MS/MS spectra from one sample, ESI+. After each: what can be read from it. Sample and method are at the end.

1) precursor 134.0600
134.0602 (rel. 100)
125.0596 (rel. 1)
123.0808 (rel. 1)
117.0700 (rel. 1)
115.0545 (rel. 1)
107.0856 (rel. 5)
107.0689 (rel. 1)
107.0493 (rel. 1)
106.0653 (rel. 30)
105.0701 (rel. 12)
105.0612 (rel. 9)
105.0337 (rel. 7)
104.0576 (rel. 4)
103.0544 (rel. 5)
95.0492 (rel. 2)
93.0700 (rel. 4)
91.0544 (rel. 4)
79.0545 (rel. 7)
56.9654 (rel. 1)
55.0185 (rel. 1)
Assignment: Likely formula C8H7NO ([M+H]+, ion C8H8NO+). Confidence 0.92. Retention 157 s.
Peak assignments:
- 134.0602: C8H8NO+ (precursor)
- 106.0653: C7H8N+
- 105.0337: C7H5O+
- 95.0492: C6H7O+
- 91.0544: C7H7+
- 79.0545: C6H7+
- 55.0185: C3H3O+
Possible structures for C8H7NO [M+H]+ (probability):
- 2-Oxindole, O=C1Cc2ccccc2N1, p=0.39
- Isoindolin-1-one, OC1=NCc2ccccc21, p=0.15
- none of these, p=0.46

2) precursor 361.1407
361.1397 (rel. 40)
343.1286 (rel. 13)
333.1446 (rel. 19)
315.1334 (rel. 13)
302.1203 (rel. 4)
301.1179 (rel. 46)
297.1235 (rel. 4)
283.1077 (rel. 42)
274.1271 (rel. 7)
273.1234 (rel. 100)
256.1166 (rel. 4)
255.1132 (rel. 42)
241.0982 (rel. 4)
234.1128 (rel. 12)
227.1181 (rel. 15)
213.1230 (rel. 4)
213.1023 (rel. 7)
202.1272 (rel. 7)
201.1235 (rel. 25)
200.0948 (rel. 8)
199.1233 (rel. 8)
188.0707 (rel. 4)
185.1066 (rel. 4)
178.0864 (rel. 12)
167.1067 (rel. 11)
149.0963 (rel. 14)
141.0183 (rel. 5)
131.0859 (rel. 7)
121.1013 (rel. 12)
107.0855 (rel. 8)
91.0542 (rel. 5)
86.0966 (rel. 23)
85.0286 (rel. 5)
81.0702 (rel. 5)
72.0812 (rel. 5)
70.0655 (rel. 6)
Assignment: Likely formula C18H20N2O6 ([M+H]+, ion C18H21N2O6+). Confidence 0.93. Retention 143 s.
Peak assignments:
- 361.1397: C18H21N2O6+ (precursor)
- 343.1286: C18H19N2O5+
- 333.1446: C17H21N2O5+
- 315.1334: C17H19N2O4+
- 301.1179: C16H17N2O4+
- 283.1077: C16H15N2O3+
- 273.1234: C15H17N2O3+
- 255.1132: C15H15N2O2+
- 241.0982: C14H13N2O2+
- 234.1128: C13H16NO3+
- 227.1181: C14H15N2O+
- 213.1023: C13H13N2O+
- 199.1233: C13H15N2+
- 178.0864: C10H12NO2+
- 167.1067: C10H15O2+
- 149.0963: C10H13O+
- 141.0183: C6H5O4+
- 131.0859: C10H11+
- 121.1013: C9H13+
- 107.0855: C8H11+
- 91.0542: C7H7+
- 86.0966: C5H12N+
- 85.0286: C4H5O2+
- 81.0702: C6H9+
- 72.0812: C4H10N+
- 70.0655: C4H8N+
Possible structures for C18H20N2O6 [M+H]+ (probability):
- CC1=C(CCC(=O)O)C(=Cc2[nH]c(C=O)c(C)c2CCC(=O)O)NC1=O (in silico), p=0.09
- Cc1c(-c2[nH]c(C=O)c(CCC(=O)O)c2C)[nH]c(C=O)c1CCC(=O)O (in silico), p=0.03
- Cc1c(C=O)[nH]c(-c2[nH]c(C=O)c(C)c2CCC(=O)O)c1CCC(=O)O (in silico), p=0.03
- none of these, p=0.85

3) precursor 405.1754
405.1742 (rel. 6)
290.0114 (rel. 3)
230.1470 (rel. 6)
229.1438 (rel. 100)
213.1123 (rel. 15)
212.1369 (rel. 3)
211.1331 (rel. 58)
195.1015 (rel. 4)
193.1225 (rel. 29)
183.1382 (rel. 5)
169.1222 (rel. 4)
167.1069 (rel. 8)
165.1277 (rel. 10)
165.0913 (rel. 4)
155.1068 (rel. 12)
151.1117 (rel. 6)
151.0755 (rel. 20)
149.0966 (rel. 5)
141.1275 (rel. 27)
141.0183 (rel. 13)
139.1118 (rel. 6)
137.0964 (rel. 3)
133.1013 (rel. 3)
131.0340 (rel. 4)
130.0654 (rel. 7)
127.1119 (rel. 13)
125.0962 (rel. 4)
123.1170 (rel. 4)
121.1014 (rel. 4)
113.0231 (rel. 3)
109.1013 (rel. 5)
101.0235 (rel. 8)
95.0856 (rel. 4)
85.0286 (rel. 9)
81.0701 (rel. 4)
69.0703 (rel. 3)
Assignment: Likely formula C18H28O10 ([M+H]+, ion C18H29O10+). Confidence 0.79. Retention 136 s.
Peak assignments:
- 405.1742: C18H29O10+ (precursor)
- 229.1438: C12H21O4+
- 213.1123: C11H17O4+
- 211.1331: C12H19O3+
- 193.1225: C12H17O2+
- 183.1382: C11H19O2+
- 167.1069: C10H15O2+
- 165.1277: C11H17O+
- 155.1068: C9H15O2+
- 151.1117: C10H15O+
- 151.0755: C9H11O2+
- 149.0966: C10H13O+
- 141.1275: C9H17O+
- 141.0183: C6H5O4+
- 139.1118: C9H15O+
- 127.1119: C8H15O+
- 123.1170: C9H15+
- 109.1013: C8H13+
- 101.0235: C4H5O3+
- 95.0856: C7H11+
- 85.0286: C4H5O2+
- 81.0701: C6H9+

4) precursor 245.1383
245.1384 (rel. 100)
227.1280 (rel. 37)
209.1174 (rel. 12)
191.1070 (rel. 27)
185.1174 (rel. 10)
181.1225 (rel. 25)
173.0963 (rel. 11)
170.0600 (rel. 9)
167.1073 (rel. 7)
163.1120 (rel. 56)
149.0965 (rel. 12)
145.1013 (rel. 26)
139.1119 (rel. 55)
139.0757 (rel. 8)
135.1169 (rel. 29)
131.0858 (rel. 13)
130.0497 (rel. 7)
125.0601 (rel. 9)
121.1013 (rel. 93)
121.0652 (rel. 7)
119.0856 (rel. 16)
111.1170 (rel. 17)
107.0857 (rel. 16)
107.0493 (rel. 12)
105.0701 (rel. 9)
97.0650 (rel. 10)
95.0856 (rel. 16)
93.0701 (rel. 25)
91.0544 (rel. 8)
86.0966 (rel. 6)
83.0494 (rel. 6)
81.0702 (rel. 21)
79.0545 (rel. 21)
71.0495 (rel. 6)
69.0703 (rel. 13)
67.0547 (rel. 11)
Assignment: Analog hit: Decarestrictine D | CC1CC(O)C=CC(O)C(O)CC(=O)O1 | [M+H]+ | delta +28.0313 | +C2H4. 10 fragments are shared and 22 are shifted. So [M+H]+ of C12H20O5. The link is tentative. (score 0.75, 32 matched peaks). Retention 142 s.
Peak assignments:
- 245.1384: C12H21O5+ (precursor)
- 209.1174: C12H17O3+
- 191.1070: C12H15O2+
- 181.1225: C11H17O2+
- 173.0963: C12H13O+
- 167.1073: C10H15O2+
- 163.1120: C11H15O+
- 149.0965: C10H13O+
- 145.1013: C11H13+
- 139.1119: C9H15O+
- 139.0757: C8H11O2+
- 135.1169: C10H15+
- 131.0858: C10H11+
- 125.0601: C7H9O2+
- 121.1013: C9H13+
- 121.0652: C8H9O+
- 119.0856: C9H11+
- 111.1170: C8H15+
- 107.0857: C8H11+
- 107.0493: C7H7O+
- 105.0701: C8H9+
- 97.0650: C6H9O+
- 95.0856: C7H11+
- 93.0701: C7H9+
- 91.0544: C7H7+
- 83.0494: C5H7O+
- 81.0702: C6H9+
- 79.0545: C6H7+
- 71.0495: C4H7O+
- 67.0547: C5H7+

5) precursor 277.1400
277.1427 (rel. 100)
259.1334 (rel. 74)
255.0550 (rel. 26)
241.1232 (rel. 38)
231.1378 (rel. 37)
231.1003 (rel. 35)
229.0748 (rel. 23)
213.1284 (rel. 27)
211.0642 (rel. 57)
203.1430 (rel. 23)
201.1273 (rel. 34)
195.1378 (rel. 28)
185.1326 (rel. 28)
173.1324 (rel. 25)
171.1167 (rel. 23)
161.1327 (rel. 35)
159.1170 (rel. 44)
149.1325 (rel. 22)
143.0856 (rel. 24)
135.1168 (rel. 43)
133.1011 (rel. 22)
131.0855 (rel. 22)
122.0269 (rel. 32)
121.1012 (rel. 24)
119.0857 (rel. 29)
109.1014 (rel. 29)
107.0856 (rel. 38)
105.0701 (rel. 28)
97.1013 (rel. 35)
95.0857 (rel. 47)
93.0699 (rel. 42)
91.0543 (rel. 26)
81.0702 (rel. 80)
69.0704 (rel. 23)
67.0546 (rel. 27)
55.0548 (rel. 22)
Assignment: The ion is C14H22NaO4+. Another ion of the same compound would help confirm this. Confidence 0.92. Retention 175 s.
Peak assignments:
- 277.1427: C14H22NaO4+ (precursor)
- 231.1003: C12H16NaO3+
- 203.1430: C14H19O+
- 201.1273: C14H17O+
- 195.1378: C12H19O2+
- 185.1326: C14H17+
- 173.1324: C13H17+
- 171.1167: C13H15+
- 161.1327: C12H17+
- 159.1170: C12H15+
- 149.1325: C11H17+
- 143.0856: C11H11+
- 135.1168: C10H15+
- 133.1011: C10H13+
- 131.0855: C10H11+
- 121.1012: C9H13+
- 119.0857: C9H11+
- 109.1014: C8H13+
- 107.0856: C8H11+
- 105.0701: C8H9+
- 97.1013: C7H13+
- 95.0857: C7H11+
- 93.0699: C7H9+
- 91.0543: C7H7+
- 81.0702: C6H9+
- 69.0704: C5H9+
- 67.0546: C5H7+
- 55.0548: C4H7+

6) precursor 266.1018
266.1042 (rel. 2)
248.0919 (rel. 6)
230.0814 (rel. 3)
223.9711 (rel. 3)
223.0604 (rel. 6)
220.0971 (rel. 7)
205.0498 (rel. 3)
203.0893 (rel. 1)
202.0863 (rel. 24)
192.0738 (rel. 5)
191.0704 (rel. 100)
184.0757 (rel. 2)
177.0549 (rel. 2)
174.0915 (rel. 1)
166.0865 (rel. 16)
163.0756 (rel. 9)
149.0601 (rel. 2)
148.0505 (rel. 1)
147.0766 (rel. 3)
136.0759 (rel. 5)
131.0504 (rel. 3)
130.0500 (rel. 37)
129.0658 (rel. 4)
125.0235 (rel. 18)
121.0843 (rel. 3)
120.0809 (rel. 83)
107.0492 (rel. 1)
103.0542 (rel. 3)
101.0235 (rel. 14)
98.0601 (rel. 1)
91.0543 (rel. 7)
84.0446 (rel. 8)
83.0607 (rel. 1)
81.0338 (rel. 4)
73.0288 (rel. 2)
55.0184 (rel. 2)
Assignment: Likely formula C13H15NO5 ([M+H]+, ion C13H16NO5+). Likely class: Carboxylic acids and derivatives. Confidence 0.96. Retention 140 s.
Peak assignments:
- 266.1042: C13H16NO5+ (precursor)
- 248.0919: C13H14NO4+
- 223.0604: C11H11O5+
- 220.0971: C12H14NO3+
- 202.0863: C12H12NO2+
- 191.0704: C11H11O3+
- 166.0865: C9H12NO2+
- 163.0756: C10H11O2+
- 136.0759: C8H10NO+
- 130.0500: C5H8NO3+
- 125.0235: C6H5O3+
- 120.0809: C8H10N+
- 101.0235: C4H5O3+
- 91.0543: C7H7+
- 84.0446: C4H6NO+
Possible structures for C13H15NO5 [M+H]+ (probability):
- N-succinyl-phenylalanine, O=C(O)CCC(=O)NC(Cc1ccccc1)C(=O)O, p=0.47
- none of these, p=0.53

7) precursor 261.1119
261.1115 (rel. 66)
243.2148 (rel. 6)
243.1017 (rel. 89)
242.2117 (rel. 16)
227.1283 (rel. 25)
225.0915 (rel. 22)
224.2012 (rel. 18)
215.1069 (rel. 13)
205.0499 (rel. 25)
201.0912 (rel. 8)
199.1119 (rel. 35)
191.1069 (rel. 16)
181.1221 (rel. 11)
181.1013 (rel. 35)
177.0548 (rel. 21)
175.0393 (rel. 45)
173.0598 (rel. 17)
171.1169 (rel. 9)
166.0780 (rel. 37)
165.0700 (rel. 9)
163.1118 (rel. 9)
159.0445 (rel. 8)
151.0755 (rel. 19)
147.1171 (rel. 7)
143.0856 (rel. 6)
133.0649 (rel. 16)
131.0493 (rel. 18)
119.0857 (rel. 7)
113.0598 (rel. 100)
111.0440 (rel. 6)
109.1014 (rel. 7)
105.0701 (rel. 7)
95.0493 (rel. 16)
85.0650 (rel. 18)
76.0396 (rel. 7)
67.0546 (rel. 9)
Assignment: The ion is C15H17O4+. Confidence 1.00. Retention 179 s.
Peak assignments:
- 261.1115: C15H17O4+ (precursor)
- 243.1017: C15H15O3+
- 225.0915: C15H13O2+
- 215.1069: C14H15O2+
- 205.0499: C11H9O4+
- 201.0912: C13H13O2+
- 199.1119: C14H15O+
- 191.1069: C12H15O2+
- 181.1013: C14H13+
- 177.0548: C10H9O3+
- 175.0393: C10H7O3+
- 173.0598: C11H9O2+
- 171.1169: C13H15+
- 166.0780: C13H10+•
- 165.0700: C13H9+
- 163.1118: C11H15O+
- 159.0445: C10H7O2+
- 151.0755: C9H11O2+
- 147.1171: C11H15+
- 143.0856: C11H11+
- 133.0649: C9H9O+
- 131.0493: C9H7O+
- 119.0857: C9H11+
- 113.0598: C6H9O2+
- 111.0440: C6H7O2+
- 109.1014: C8H13+
- 105.0701: C8H9+
- 95.0493: C6H7O+
- 85.0650: C5H9O+
- 67.0546: C5H7+

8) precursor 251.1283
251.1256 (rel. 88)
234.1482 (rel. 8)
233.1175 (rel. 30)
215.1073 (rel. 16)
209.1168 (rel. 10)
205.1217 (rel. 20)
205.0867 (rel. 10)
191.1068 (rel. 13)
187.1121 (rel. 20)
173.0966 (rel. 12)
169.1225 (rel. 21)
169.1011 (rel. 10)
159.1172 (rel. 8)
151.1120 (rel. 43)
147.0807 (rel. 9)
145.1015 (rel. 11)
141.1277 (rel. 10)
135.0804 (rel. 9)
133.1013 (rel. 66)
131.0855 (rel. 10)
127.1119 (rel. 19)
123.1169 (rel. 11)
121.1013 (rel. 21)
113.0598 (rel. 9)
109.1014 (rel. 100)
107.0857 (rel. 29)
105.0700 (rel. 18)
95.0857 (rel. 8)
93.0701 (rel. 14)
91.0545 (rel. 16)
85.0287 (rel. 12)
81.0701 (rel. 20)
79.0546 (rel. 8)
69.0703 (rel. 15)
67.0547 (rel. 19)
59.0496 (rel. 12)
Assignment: No confident match or formula. Retention 154 s.

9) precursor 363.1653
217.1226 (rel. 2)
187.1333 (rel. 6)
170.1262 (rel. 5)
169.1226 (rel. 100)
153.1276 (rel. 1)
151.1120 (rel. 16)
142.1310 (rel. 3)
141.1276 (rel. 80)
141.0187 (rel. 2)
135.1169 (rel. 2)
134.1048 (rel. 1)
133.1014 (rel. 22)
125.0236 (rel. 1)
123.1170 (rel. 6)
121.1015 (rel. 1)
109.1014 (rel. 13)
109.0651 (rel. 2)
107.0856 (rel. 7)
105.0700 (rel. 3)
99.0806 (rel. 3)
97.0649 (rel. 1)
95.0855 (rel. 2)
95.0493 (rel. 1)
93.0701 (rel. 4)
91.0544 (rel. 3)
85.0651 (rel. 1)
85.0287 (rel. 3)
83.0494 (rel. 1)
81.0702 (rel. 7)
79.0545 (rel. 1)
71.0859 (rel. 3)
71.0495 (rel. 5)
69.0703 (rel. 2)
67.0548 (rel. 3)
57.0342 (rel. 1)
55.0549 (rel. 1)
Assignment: Likely formula C16H26O9 ([M+H]+, ion C16H27O9+). Confidence 0.86. Retention 147 s.
Peak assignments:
- 187.1333: C10H19O3+
- 169.1226: C10H17O2+
- 151.1120: C10H15O+
- 141.1276: C9H17O+
- 133.1014: C10H13+
- 123.1170: C9H15+
- 109.1014: C8H13+
- 107.0856: C8H11+
- 81.0702: C6H9+
- 71.0495: C4H7O+

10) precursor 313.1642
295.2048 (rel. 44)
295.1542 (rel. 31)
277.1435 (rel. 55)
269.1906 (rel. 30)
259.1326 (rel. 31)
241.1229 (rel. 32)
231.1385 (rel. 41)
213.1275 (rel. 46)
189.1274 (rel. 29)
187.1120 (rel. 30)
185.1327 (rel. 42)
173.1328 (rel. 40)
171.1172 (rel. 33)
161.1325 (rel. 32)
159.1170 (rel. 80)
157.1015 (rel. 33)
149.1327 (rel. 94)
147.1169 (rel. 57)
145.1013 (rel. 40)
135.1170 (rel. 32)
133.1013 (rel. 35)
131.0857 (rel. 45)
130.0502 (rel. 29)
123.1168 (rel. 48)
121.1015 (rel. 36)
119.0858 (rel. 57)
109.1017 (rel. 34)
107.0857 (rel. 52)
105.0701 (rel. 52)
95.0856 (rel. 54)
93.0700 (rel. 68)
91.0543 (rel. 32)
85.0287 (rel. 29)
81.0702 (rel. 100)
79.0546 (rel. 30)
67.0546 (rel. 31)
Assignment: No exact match. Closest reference: Verrucarol, CC1=CC2OC3CC(O)C(C)(C2(CO)CC1)C31CO1 ([M+H]+ 267.1591), shifted by +46.0055 (+CH2O2). (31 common, 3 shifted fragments) Formula C16H24O6, [M+H]+. The link is tentative. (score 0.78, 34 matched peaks). Retention 177 s.
Peak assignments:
- 295.1542: C16H23O5+
- 277.1435: C16H21O4+
- 259.1326: C16H19O3+
- 241.1229: C16H17O2+
- 231.1385: C15H19O2+
- 213.1275: C15H17O+
- 189.1274: C13H17O+
- 187.1120: C13H15O+
- 185.1327: C14H17+
- 171.1172: C13H15+
- 161.1325: C12H17+
- 159.1170: C12H15+
- 157.1015: C12H13+
- 149.1327: C11H17+
- 147.1169: C11H15+
- 145.1013: C11H13+
- 133.1013: C10H13+
- 131.0857: C10H11+
- 121.1015: C9H13+
- 119.0858: C9H11+
- 109.1017: C8H13+
- 107.0857: C8H11+
- 105.0701: C8H9+
- 95.0856: C7H11+
- 93.0700: C7H9+
- 91.0543: C7H7+
- 81.0702: C6H9+
- 79.0546: C6H7+
- 67.0546: C5H7+

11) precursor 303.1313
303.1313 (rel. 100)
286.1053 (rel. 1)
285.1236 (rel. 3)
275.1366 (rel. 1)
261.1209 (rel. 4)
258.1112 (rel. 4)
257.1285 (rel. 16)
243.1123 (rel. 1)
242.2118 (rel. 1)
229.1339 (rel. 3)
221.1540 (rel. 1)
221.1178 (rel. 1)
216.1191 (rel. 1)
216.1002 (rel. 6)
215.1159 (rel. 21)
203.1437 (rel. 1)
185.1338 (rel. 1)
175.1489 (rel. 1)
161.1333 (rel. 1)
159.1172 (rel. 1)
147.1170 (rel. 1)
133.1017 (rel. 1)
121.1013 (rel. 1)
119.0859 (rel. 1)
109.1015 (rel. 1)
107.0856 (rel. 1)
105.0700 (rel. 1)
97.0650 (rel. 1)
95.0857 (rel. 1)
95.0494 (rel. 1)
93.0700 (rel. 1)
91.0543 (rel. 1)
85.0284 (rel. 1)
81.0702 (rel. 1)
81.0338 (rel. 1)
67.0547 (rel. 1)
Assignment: The ion is C14H20N2NaO4+. Likely class: Carboxylic acids and derivatives. Another ion of the same compound would help confirm this. Confidence 0.96. Retention 169 s.
Peak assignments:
- 303.1313: C14H20N2NaO4+ (precursor)
- 261.1209: C12H18N2NaO3+
- 258.1112: C13H17NNaO3+
- 229.1339: C14H17N2O+
- 216.1002: C11H15NNaO2+
- 215.1159: C11H16N2NaO+
- 161.1333: C12H17+
- 159.1172: C12H15+
- 133.1017: C10H13+
- 119.0859: C9H11+
- 105.0700: C8H9+
- 97.0650: C6H9O+
- 95.0857: C7H11+
- 93.0700: C7H9+
- 81.0702: C6H9+

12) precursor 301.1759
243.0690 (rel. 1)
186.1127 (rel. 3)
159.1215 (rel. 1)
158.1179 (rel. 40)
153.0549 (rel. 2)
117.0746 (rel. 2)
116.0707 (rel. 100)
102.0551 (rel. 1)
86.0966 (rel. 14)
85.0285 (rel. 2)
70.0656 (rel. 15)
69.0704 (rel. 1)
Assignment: Likely formula C14H24N2O5 ([M+H]+, ion C14H25N2O5+). Confidence 1.00. Retention 146 s.
Peak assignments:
- 158.1179: C8H16NO2+
- 116.0707: C5H10NO2+
- 86.0966: C5H12N+
- 70.0656: C4H8N+
Possible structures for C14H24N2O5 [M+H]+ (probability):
- CCC(C)C(NC(=O)C(C)O)C(=O)N1CCCC1C(=O)O (in silico), p=0.14
- none of these, p=0.86

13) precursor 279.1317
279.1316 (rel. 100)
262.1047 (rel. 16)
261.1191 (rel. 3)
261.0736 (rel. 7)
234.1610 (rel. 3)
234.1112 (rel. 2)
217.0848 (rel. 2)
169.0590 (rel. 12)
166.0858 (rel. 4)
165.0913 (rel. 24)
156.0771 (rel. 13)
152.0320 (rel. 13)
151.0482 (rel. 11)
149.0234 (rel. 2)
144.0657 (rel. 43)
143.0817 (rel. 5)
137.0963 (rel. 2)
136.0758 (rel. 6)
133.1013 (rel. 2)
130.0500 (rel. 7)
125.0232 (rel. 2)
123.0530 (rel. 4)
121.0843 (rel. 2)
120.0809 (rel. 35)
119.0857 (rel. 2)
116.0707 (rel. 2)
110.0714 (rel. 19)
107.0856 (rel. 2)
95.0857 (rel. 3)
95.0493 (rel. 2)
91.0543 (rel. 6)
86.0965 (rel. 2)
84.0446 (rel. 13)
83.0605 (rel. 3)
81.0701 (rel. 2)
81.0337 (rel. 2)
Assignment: Likely formula C12H20N2O4 ([M+Na]+, ion C12H20N2NaO4+). Likely class: Carboxylic acids and derivatives. Confidence 0.96. Retention 135 s.
Peak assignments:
- 279.1316: C12H20N2NaO4+ (precursor)
- 262.1047: C12H17NNaO4+
- 234.1112: C11H17NNaO3+
- 217.0848: C11H14NaO3+
- 169.0590: C5H10N2NaO3+
- 166.0858: C9H12NO2+
- 165.0913: C10H13O2+
- 152.0320: C5H7NNaO3+
- 151.0482: C5H8N2NaO2+
- 149.0234: C8H5O3+
- 144.0657: C6H10NO3+
- 143.0817: C6H11N2O2+
- 137.0963: C9H13O+
- 136.0758: C8H10NO+
- 133.1013: C10H13+
- 130.0500: C5H8NO3+
- 125.0232: C6H5O3+
- 123.0530: C4H8N2NaO+
- 120.0809: C8H10N+
- 119.0857: C9H11+
- 116.0707: C5H10NO2+
- 95.0857: C7H11+
- 95.0493: C6H7O+
- 91.0543: C7H7+
- 86.0965: C5H12N+
- 84.0446: C4H6NO+
- 83.0605: C4H7N2+
- 81.0701: C6H9+
- 81.0337: C5H5O+

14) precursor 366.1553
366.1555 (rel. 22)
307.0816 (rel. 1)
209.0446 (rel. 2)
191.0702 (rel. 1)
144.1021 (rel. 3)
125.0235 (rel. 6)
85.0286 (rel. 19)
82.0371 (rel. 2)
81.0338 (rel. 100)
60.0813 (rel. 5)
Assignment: The ion is C18H24NO7+. Confidence 0.96. Retention 150 s.
Peak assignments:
- 366.1555: C18H24NO7+ (precursor)
- 125.0235: C6H5O3+
- 85.0286: C4H5O2+
- 81.0338: C5H5O+
- 60.0813: C3H10N+

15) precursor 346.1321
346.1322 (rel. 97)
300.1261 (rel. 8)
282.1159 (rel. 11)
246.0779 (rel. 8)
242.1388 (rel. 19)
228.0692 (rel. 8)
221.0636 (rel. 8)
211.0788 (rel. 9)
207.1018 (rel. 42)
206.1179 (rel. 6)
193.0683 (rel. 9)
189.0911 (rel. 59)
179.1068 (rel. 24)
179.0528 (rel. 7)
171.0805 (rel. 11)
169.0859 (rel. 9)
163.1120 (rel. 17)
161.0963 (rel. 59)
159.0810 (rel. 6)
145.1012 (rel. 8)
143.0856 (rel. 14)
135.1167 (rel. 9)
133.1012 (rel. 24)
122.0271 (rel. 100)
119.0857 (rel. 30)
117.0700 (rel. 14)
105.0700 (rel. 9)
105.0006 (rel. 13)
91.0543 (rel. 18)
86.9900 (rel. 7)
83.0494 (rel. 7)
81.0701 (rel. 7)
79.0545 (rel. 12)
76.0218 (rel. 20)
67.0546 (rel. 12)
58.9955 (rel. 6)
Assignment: Likely formula C15H23NO6S ([M+H]+, ion C15H24NO6S+). Confidence 0.81. Retention 139 s.
Peak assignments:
- 346.1322: C15H24NO6S+ (precursor)
- 300.1261: C14H22NO4S+
- 282.1159: C14H20NO3S+
- 242.1388: C12H20NO4+
- 228.0692: C10H14NO3S+
- 221.0636: C12H13O2S+
- 211.0788: C11H15O2S+
- 207.1018: C12H15O3+
- 206.1179: C12H16NO2+
- 193.0683: C11H13OS+
- 189.0911: C12H13O2+
- 179.1068: C11H15O2+
- 179.0528: C10H11OS+
- 171.0805: C12H11O+
- 169.0859: C9H13O3+
- 163.1120: C11H15O+
- 161.0963: C11H13O+
- 159.0810: C11H11O+
- 145.1012: C11H13+
- 143.0856: C11H11+
- 135.1167: C10H15+
- 133.1012: C10H13+
- 122.0271: C3H8NO2S+
- 119.0857: C9H11+
- 117.0700: C9H9+
- 105.0700: C8H9+
- 105.0006: C3H5O2S+
- 91.0543: C7H7+
- 86.9900: C3H3OS+
- 83.0494: C5H7O+
- 81.0701: C6H9+
- 79.0545: C6H7+
- 76.0218: C2H6NS+
- 67.0546: C5H7+
- 58.9955: C2H3S+

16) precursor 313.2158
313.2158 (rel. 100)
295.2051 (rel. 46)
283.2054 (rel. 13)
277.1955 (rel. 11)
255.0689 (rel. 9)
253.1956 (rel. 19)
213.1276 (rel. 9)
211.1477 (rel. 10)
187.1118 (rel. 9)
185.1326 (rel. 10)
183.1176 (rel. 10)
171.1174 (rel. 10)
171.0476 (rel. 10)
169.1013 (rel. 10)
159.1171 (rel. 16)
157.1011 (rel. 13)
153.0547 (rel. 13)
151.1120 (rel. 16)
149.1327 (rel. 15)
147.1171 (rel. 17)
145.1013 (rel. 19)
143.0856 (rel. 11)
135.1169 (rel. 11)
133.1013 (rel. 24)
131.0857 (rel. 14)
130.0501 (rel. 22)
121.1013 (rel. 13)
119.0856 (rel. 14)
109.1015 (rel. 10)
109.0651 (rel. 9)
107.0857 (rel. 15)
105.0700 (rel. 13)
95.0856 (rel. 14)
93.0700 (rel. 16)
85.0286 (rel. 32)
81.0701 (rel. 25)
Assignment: The ion is C21H29O2+. Confidence 1.00. Retention 181 s.
Peak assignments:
- 313.2158: C21H29O2+ (precursor)
- 295.2051: C21H27O+
- 283.2054: C20H27O+
- 277.1955: C21H25+
- 253.1956: C19H25+
- 213.1276: C15H17O+
- 211.1477: C16H19+
- 187.1118: C13H15O+
- 185.1326: C14H17+
- 183.1176: C14H15+
- 171.1174: C13H15+
- 169.1013: C13H13+
- 159.1171: C12H15+
- 157.1011: C12H13+
- 151.1120: C10H15O+
- 149.1327: C11H17+
- 147.1171: C11H15+
- 145.1013: C11H13+
- 143.0856: C11H11+
- 135.1169: C10H15+
- 133.1013: C10H13+
- 131.0857: C10H11+
- 121.1013: C9H13+
- 119.0856: C9H11+
- 109.1015: C8H13+
- 109.0651: C7H9O+
- 107.0857: C8H11+
- 105.0700: C8H9+
- 95.0856: C7H11+
- 93.0700: C7H9+
- 85.0286: C4H5O2+
- 81.0701: C6H9+

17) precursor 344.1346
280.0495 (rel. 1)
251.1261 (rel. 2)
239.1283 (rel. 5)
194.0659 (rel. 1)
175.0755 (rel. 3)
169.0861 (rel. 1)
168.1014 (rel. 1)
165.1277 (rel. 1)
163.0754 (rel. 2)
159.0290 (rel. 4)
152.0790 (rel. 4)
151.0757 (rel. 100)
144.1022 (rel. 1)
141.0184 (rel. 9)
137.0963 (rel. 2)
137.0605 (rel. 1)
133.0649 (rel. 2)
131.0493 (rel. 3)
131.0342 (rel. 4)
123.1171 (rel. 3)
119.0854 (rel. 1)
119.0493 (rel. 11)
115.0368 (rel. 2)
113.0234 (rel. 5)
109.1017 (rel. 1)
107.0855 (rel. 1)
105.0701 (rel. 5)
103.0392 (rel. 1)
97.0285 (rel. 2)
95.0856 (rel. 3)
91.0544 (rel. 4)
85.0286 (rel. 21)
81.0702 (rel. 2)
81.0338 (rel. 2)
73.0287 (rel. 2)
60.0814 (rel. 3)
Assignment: Likely formula C15H18O8 ([M+NH4]+, ion C15H22NO8+). Confidence 0.96. Retention 157 s.
Peak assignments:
- 239.1283: C13H19O4+
- 159.0290: C6H7O5+
- 151.0757: C9H11O2+
- 141.0184: C6H5O4+
- 119.0493: C8H7O+
- 113.0234: C5H5O3+
- 105.0701: C8H9+
- 85.0286: C4H5O2+
Possible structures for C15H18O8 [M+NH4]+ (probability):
- 4-vinylguaiacol glucuronide, C=Cc1ccc(OC2OC(C(=O)O)C(O)C(O)C2O)c(OC)c1, p=0.32
- none of these, p=0.68

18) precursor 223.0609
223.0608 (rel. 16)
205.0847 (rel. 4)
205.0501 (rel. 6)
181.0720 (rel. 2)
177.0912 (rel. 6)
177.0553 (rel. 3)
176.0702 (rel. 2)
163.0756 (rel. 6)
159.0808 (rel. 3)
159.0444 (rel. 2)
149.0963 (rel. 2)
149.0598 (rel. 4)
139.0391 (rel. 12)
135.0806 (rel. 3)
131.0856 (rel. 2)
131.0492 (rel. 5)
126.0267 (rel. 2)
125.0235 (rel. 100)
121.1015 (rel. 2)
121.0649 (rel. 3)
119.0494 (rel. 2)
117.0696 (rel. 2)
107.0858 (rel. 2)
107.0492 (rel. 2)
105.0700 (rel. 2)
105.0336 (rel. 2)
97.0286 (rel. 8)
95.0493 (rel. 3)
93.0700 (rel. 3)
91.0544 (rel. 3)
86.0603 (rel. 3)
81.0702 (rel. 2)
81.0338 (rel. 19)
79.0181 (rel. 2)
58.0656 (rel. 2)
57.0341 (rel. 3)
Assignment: The ion is C11H11O5+. Confidence 0.96. Retention 143 s.
Peak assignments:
- 223.0608: C11H11O5+ (precursor)
- 205.0501: C11H9O4+
- 149.0598: C9H9O2+
- 139.0391: C7H7O3+
- 131.0492: C9H7O+
- 125.0235: C6H5O3+
- 97.0286: C5H5O2+
- 81.0338: C5H5O+

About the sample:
Source: Homo sapiens
Acquired on: Q Exactive
Clinical group: healthy
Extract: methanol
Method: C18 positive ESI, Q Exactive
Material: urine
Title: Amerindians UrbanizationGradient
Accession: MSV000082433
